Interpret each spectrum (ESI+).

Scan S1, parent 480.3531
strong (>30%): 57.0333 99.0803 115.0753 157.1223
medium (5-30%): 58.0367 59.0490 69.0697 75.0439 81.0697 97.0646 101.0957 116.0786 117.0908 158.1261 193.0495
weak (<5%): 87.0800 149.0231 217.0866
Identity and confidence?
C24H50NO8+; most likely C24H46O8 as [M+NH4]+. No structure assigned. Confidence 0.96. Retention time: 1039 s.
Peak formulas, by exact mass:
  57.0333 C3H5O+
  59.0490 C3H7O+
  69.0697 C5H9+
  75.0439 C3H7O2+
  81.0697 C6H9+
  97.0646 C6H9O+
  99.0803 C6H11O+
  101.0957 C6H13O+
  115.0753 C6H11O2+
  117.0908 C6H13O2+
  157.1223 C9H17O2+
  193.0495 C10H9O4+

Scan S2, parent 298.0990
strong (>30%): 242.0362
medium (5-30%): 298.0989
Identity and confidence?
No annotation. Retention time: 1260 s.

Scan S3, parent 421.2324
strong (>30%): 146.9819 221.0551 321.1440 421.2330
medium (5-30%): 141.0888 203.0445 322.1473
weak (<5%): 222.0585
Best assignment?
C18H39NaO7P+; most likely C18H39O7P as [M+Na]+. No structure assigned. Class: Organic phosphoric acids and derivatives. Confidence 1.00. Retention time: 1131 s.
Peak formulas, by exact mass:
  141.0888 C6H14NaO2+
  146.9819 C2H5NaO4P+
  203.0445 C6H13NaO4P+
  221.0551 C6H15NaO5P+
  321.1440 C12H27NaO6P+
  421.2330 C18H39NaO7P+ (precursor)
Chance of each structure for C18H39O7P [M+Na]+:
  Tri(butoxyethyl)phosphate, CCCCOCCOP(=O)(OCCOCCCC)OCCOCCCC 0.17
  none of these 0.83

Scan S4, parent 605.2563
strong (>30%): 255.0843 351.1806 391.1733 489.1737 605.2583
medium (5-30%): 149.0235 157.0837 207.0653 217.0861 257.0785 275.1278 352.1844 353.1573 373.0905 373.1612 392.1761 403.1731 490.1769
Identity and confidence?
C29H42NaO12+; most likely C29H42O12 as [M+Na]+. No structure assigned. Confidence 0.93. Retention time: 977 s.
Peak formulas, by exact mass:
  149.0235 C8H5O3+
  157.0837 C6H14NaO3+
  207.0653 C11H11O4+
  217.0861 C13H13O3+
  255.0843 C10H16NaO6+
  257.0785 C13H14NaO4+
  275.1278 C16H19O4+
  351.1806 C19H27O6+
  353.1573 C16H26NaO7+
  373.1612 C19H26NaO6+
  391.1733 C19H28NaO7+
  403.1731 C20H28NaO7+
  489.1737 C23H30NaO10+
  605.2583 C29H42NaO12+ (precursor)

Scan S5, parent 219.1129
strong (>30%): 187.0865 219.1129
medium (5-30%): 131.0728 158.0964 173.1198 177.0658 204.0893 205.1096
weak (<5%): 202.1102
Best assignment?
C12H15N2O2+; most likely C12H14N2O2 as [M+H]+. No structure assigned. Confidence 0.95. Retention time: 994 s.
Peak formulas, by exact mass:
  158.0964 C11H12N+ loss of CH3NO2
  177.0658 C9H9N2O2+ loss of C3H6
  187.0865 C11H11N2O+ loss of CH4O
  204.0893 C11H12N2O2+•
  219.1129 C12H15N2O2+ (precursor)
Chance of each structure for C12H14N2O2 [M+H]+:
  2,2,4-trimethyl-6-nitro-1H-quinoline, CC1=CC(C)(C)Nc2ccc([N+](=O)[O-])cc21 0.31
  2,2,4-trimethyl-7-nitro-1H-quinoline, CC1=CC(C)(C)Nc2cc([N+](=O)[O-])ccc21 0.21
  1,3,3-trimethyl-2-methylidene-5-nitroindole, C=C1N(C)c2ccc([N+](=O)[O-])cc2C1(C)C 0.06
  none of these 0.42

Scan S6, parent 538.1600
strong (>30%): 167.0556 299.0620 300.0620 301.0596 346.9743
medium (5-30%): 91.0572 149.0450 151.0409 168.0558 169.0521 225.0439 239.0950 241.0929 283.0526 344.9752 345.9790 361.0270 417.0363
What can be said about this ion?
No confident match or formula. Retention time: 1445 s.

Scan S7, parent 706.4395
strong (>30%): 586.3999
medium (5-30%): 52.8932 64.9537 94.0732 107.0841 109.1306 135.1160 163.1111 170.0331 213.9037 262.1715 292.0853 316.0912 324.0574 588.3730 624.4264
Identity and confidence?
No confident match or formula. Retention time: 1345 s.

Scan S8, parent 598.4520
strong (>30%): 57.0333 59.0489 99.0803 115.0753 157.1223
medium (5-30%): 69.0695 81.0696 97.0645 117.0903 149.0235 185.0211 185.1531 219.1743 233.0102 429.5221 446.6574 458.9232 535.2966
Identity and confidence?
C30H64NO10+; most likely C30H60O10 as [M+NH4]+. No structure assigned. Class: Organooxygen compounds. Confidence 0.91. Retention time: 1340 s.
Peak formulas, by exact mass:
  57.0333 C3H5O+
  59.0489 C3H7O+
  69.0695 C5H9+
  81.0696 C6H9+
  97.0645 C6H9O+
  99.0803 C6H11O+
  115.0753 C6H11O2+
  117.0903 C6H13O2+
  149.0235 C8H5O3+
  157.1223 C9H17O2+
  185.1531 C11H21O2+
  219.1743 C15H23O+
Chance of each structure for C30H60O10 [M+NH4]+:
  C=CCOCC(C)OCC(C)OCC(C)OCC(C)OCC(C)OCC(C)OCC(C)OCC(C)OCC(C)O (in silico) 0.18
  C=CCOC(C)COC(C)COC(C)COC(C)COC(C)COC(C)COC(C)COC(C)COC(C)CO (in silico) 0.05
  none of these 0.77

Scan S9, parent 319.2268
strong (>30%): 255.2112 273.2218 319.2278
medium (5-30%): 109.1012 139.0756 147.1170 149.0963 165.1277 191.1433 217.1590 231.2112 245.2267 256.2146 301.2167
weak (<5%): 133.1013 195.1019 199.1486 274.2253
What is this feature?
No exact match. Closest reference: 7-hydroxy-1,4a-dimethyl-9-oxo-7-propan-2-yl-2,3,4,4b,5,6,10,10a-octahydrophenanthrene-1-carboxylic acid, CC(C)C1(O)C=C2C(=O)CC3C(C)(C(=O)O)CCCC3(C)C2CC1 ([M+H-H2O]+ 317.2111), shifted by +2.0157 (+H2). That gives C20H31O3+. Reads as two more hydrogens (a reduced form). The formula is firmer than the structure. Retention time: 1114 s.
Peak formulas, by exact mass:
  109.1012 C8H13+
  133.1013 C10H13+
  139.0756 C8H11O2+
  147.1170 C11H15+
  149.0963 C10H13O+
  165.1277 C11H17O+
  191.1433 C13H19O+
  199.1486 C15H19+
  217.1590 C15H21O+
  231.2112 C17H27+ loss of C3H4O3
  245.2267 C18H29+ loss of C2H2O3
  255.2112 C19H27+ loss of CH2O2 + H2O
  273.2218 C19H29O+ loss of CH2O2
  301.2167 C20H29O2+ loss of H2O
  319.2278 C20H31O3+ (precursor)

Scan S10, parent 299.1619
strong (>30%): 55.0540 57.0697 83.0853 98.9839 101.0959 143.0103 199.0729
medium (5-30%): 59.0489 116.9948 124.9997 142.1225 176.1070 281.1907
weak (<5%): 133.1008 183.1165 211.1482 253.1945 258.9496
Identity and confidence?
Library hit: Bis(2-butoxyethyl) hydrogen phosphate; C12H27O6P; [M+H]+; CCCCOCCOP(=O)(O)OCCOCCCC. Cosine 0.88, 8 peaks. Retention time: 1132 s.
Peak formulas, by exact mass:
  55.0540 C4H7+
  57.0697 C4H9+ (*CCCC)
  59.0489 C3H7O+
  83.0853 C6H11+
  98.9839 H4O4P+
  101.0959 C6H13O+ (*CCOCCCC)
  143.0103 C2H8O5P+
  199.0729 C6H16O5P+ (*OP(=O)(O)OCCOCCCC)

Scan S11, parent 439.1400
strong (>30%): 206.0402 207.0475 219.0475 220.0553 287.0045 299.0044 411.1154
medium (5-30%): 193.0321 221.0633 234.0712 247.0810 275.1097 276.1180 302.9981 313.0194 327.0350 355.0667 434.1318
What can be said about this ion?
No annotation. Retention time: 1496 s.

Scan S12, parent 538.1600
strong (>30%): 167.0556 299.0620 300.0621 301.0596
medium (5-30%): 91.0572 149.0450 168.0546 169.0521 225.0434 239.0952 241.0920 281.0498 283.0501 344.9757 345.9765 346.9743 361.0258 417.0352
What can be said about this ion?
Not annotated. Retention time: 1446 s.

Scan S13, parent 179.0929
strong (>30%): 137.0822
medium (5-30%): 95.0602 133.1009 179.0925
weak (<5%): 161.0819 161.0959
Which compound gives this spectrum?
The ion is C8H11N4O+. Confidence 1.00. Retention time: 1537 s.
Peak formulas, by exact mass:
  95.0602 C5H7N2+ loss of C3H4N2O
  137.0822 C6H9N4+ loss of C2H2O
  179.0925 C8H11N4O+ (precursor)

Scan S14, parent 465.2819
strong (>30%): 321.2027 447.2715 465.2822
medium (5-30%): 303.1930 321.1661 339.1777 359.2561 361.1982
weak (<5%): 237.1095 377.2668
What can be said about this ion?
C24H42NaO7+; most likely C24H42O7 as [M+Na]+. No structure assigned. Confidence 0.98. Retention time: 974 s.
Peak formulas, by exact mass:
  303.1930 C17H28NaO3+
  321.1661 C16H26NaO5+
  321.2027 C17H30NaO4+
  339.1777 C16H28NaO6+
  359.2561 C21H36NaO3+
  361.1982 C19H30NaO5+
  447.2715 C24H40NaO6+ loss of H2O
  465.2822 C24H42NaO7+ (precursor)

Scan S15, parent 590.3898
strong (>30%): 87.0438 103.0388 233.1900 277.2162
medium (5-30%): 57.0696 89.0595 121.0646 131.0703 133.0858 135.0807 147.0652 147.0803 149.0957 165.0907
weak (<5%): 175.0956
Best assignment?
C30H56NO10+; most likely C30H52O10 as [M+NH4]+. No structure assigned. Class: Benzene and substituted derivatives. Confidence 0.93. Retention time: 1128 s.
Peak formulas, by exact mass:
  57.0696 C4H9+
  87.0438 C4H7O2+
  89.0595 C4H9O2+
  103.0388 C4H7O3+
  121.0646 C8H9O+
  131.0703 C6H11O3+
  133.0858 C6H13O3+
  135.0807 C9H11O+
  147.0652 C6H11O4+
  147.0803 C10H11O+
  149.0957 C10H13O+
  165.0907 C10H13O2+
  175.0956 C8H15O4+
  233.1900 C16H25O+
  277.2162 C18H29O2+
Chance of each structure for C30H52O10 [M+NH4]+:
  CC(C)(C)CC(C)(C)c1ccc(OCCOCCOCCOCCOCCOCCOCCOCC(=O)O)cc1 (in silico) 0.20
  CCCCCCCCc1ccc(OCCOCCOCCOCCOCCOCCOCCOCC(=O)O)cc1 0.08
  none of these 0.72

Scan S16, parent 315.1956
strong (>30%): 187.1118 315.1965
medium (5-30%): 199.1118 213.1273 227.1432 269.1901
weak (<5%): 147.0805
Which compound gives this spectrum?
[M+H]+ of 1,4a-dimethyl-9-oxo-7-propan-2-yl-3,4,10,10a-tetrahydro-2H-phenanthrene-1-carboxylic acid (C20H26O3); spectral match. CC(C)c1ccc2c(c1)C(=O)CC1C(C)(C(=O)O)CCCC21C. Class: Prenol lipids. Retention time: 1080 s.
Peak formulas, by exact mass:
  147.0805 C10H11O+
  187.1118 C13H15O+
  199.1118 C14H15O+
  213.1273 C15H17O+
  227.1432 C16H19O+ loss of C4H8O2
  269.1901 C19H25O+ loss of CH2O2
  315.1965 C20H27O3+ (precursor)

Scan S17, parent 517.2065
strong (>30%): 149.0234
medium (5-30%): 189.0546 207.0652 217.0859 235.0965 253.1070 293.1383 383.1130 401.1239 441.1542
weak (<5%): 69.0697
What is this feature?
Tentative composition C27H33O10+. Confidence 0.81. Retention time: 984 s.
Peak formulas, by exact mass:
  69.0697 C5H9+
  149.0234 C8H5O3+
  189.0546 C11H9O3+
  207.0652 C11H11O4+
  217.0859 C13H13O3+
  235.0965 C13H15O4+
  253.1070 C13H17O5+
  293.1383 C16H21O5+
  383.1130 C21H19O7+
  401.1239 C21H21O8+
  441.1542 C24H25O8+ loss of C3H8O2

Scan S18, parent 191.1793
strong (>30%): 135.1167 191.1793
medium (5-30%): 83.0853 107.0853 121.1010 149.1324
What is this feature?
The ion is C14H23+. Confidence 1.00. Retention time: 975 s.
Peak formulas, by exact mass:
  83.0853 C6H11+
  107.0853 C8H11+ loss of C6H12
  121.1010 C9H13+ loss of C5H10
  135.1167 C10H15+ loss of C4H8
  149.1324 C11H17+ loss of C3H6
  191.1793 C14H23+ (precursor)

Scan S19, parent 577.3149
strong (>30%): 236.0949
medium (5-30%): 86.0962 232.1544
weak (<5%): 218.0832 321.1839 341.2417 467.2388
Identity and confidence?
Not annotated. Retention time: 1382 s.

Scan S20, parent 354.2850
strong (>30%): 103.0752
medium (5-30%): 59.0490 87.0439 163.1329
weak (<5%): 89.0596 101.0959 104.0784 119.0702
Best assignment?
C17H40NO6+; most likely C17H36O6 as [M+NH4]+. No structure assigned. Class: Organooxygen compounds. Confidence 0.93. Retention time: 1011 s.
Peak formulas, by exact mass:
  59.0490 C3H7O+
  87.0439 C4H7O2+
  101.0959 C6H13O+
  103.0752 C5H11O2+
  119.0702 C5H11O3+
  163.1329 C8H19O3+
Chance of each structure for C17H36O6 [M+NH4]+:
  CCCCOCCOCCOCOCCOCCOCCCC 0.42
  none of these 0.58

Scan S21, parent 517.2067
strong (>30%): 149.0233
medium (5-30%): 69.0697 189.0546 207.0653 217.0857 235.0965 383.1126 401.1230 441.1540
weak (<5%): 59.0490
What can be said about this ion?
Tentative composition C27H33O10+. Confidence 0.81. Retention time: 1010 s.
Peak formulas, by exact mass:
  59.0490 C3H7O+
  69.0697 C5H9+
  149.0233 C8H5O3+
  189.0546 C11H9O3+
  207.0653 C11H11O4+
  217.0857 C13H13O3+
  235.0965 C13H15O4+
  383.1126 C21H19O7+
  401.1230 C21H21O8+
  441.1540 C24H25O8+ loss of C3H8O2

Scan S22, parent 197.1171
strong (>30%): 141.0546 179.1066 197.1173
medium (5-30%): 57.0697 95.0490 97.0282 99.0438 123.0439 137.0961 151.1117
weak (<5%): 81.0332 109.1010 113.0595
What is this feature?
The ion is C11H17O3+. Confidence 1.00. Retention time: 1022 s.
Peak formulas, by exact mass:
  57.0697 C4H9+
  81.0332 C5H5O+
  95.0490 C6H7O+
  97.0282 C5H5O2+
  99.0438 C5H7O2+ loss of C6H10O
  113.0595 C6H9O2+ loss of C5H8O
  123.0439 C7H7O2+ loss of C4H10O
  137.0961 C9H13O+ loss of C2H4O2
  141.0546 C7H9O3+ loss of C4H8
  151.1117 C10H15O+ loss of CH2O2
  179.1066 C11H15O2+ loss of H2O
  197.1173 C11H17O3+ (precursor)

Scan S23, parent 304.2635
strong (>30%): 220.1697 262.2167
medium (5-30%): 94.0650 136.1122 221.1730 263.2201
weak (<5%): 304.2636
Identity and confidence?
C20H34NO+; most likely C20H33NO as [M+H]+. No structure assigned. Class: Benzene and substituted derivatives. Confidence 0.99. Retention time: 1161 s.
Peak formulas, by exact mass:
  94.0650 C6H8N+
  136.1122 C9H14N+
  220.1697 C14H22NO+ loss of C6H12
  262.2167 C17H28NO+ loss of C3H6
  304.2636 C20H34NO+ (precursor)
Chance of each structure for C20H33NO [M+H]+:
  CCCCCCCC(=O)Nc1c(C(C)C)cccc1C(C)C (in silico) 0.16
  none of these 0.84

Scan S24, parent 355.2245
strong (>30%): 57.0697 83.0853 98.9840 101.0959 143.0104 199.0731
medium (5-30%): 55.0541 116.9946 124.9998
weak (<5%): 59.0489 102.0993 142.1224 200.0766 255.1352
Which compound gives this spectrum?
C16H36O6P+; most likely C16H35O6P as [M+H]+. No structure assigned. Class: Organic phosphoric acids and derivatives. Confidence 0.97. Retention time: 1117 s.
Peak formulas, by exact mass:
  55.0541 C4H7+
  57.0697 C4H9+
  59.0489 C3H7O+
  83.0853 C6H11+
  98.9840 H4O4P+
  101.0959 C6H13O+
  124.9998 C2H6O4P+
  143.0104 C2H8O5P+
  199.0731 C6H16O5P+
Chance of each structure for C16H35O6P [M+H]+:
  CCCCOCCOP(=O)(OCCCC)OCCOCCCC (in silico) 0.22
  none of these 0.78

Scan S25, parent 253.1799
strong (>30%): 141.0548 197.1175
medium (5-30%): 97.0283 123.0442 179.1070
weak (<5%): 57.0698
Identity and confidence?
C15H25O3+; most likely C15H24O3 as [M+H]+. No structure assigned. Confidence 0.94. Retention time: 1019 s.
Peak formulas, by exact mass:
  97.0283 C5H5O2+
  123.0442 C7H7O2+
  141.0548 C7H9O3+
  179.1070 C11H15O2+ loss of C4H10O
  197.1175 C11H17O3+ loss of C4H8
Chance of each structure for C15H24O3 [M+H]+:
  5,7-ditert-butyl-8-oxabicyclo[3.2.1]octane-3,6-dione, CC(C)(C)C1C(=O)C2(C(C)(C)C)CC(=O)CC1O2 0.09
  CC(C)(C)CC(=O)C=CC=CC(=O)OC(C)(C)C (in silico) 0.04
  none of these 0.87

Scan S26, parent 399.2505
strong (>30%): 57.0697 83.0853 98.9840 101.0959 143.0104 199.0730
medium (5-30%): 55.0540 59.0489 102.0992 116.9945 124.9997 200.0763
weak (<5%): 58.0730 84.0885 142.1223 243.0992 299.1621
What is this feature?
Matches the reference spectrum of Tri(butoxyethyl)phosphate. Formula C18H39O7P, ion [M+H]+, structure CCCCOCCOP(=O)(OCCOCCCC)OCCOCCCC. (Organic phosphoric acids and derivatives). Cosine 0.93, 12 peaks. Retention time: 1130 s.
Peak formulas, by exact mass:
  55.0540 C4H7+
  57.0697 C4H9+
  59.0489 C3H7O+
  83.0853 C6H11+
  98.9840 H4O4P+
  101.0959 C6H13O+
  124.9997 C2H6O4P+
  143.0104 C2H8O5P+
  199.0730 C6H16O5P+
  243.0992 C8H20O6P+
  299.1621 C12H28O6P+

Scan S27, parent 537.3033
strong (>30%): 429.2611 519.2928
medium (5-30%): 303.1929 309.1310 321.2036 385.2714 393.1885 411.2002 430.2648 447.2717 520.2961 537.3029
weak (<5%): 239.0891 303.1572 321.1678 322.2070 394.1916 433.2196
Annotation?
C27H46NaO9+; most likely C27H46O9 as [M+Na]+. No structure assigned. Confidence 0.98. Retention time: 987 s.
Peak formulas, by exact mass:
  239.0891 C10H16NaO5+
  303.1572 C16H24NaO4+
  303.1929 C17H28NaO3+
  309.1310 C14H22NaO6+
  321.1678 C16H26NaO5+
  321.2036 C17H30NaO4+
  385.2714 C23H38NaO3+
  393.1885 C19H30NaO7+
  411.2002 C21H31O8+
  429.2611 C24H38NaO5+
  447.2717 C24H40NaO6+ loss of C3H6O3
  519.2928 C27H44NaO8+ loss of H2O
  537.3029 C27H46NaO9+ (precursor)

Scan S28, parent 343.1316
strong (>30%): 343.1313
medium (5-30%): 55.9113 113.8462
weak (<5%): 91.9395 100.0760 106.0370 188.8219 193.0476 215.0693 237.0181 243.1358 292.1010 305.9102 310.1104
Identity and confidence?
No annotation. Retention time: 1479 s.

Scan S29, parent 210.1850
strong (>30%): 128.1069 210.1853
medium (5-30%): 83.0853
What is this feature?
C13H24NO+; most likely C13H23NO as [M+H]+. No structure assigned. Confidence 0.97. Retention time: 975 s.
Peak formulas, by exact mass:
  83.0853 C6H11+
  128.1069 C7H14NO+ loss of C6H10
  210.1853 C13H24NO+ (precursor)
Chance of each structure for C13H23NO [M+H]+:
  N,N-dicyclohexylformamide, O=CN(C1CCCCC1)C1CCCCC1 0.40
  N-cyclohexylcyclohexanecarboxamide, O=C(NC1CCCCC1)C1CCCCC1 0.07
  none of these 0.53

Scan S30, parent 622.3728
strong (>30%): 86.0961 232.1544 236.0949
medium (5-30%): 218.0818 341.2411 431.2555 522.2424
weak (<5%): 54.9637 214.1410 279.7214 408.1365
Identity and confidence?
Unknown. Retention time: 1387 s.

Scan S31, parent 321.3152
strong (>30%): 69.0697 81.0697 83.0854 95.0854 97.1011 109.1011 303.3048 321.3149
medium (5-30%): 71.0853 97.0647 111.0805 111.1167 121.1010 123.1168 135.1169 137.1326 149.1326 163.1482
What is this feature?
The ion is C22H41O+. Class: Fatty Acyls. Confidence 1.00. Retention time: 1329 s.
Peak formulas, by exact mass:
  69.0697 C5H9+
  71.0853 C5H11+
  81.0697 C6H9+
  83.0854 C6H11+
  95.0854 C7H11+
  97.0647 C6H9O+
  97.1011 C7H13+
  109.1011 C8H13+
  111.0805 C7H11O+
  111.1167 C8H15+
  121.1010 C9H13+
  123.1168 C9H15+
  135.1169 C10H15+
  137.1326 C10H17+
  149.1326 C11H17+
  163.1482 C12H19+
  303.3048 C22H39+ loss of H2O
  321.3149 C22H41O+ (precursor)

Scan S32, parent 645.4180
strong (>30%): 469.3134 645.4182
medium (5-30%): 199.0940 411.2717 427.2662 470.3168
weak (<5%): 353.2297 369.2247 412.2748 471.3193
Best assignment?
Not annotated. Retention time: 1215 s.

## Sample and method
Source given for the study: environmental samples
MS platform: Q Exactive
Preparation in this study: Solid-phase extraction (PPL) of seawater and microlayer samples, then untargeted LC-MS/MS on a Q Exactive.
Setting: seaspray mesocosm
Material: filter
Extract: solid-phase extraction (PPL)
Title: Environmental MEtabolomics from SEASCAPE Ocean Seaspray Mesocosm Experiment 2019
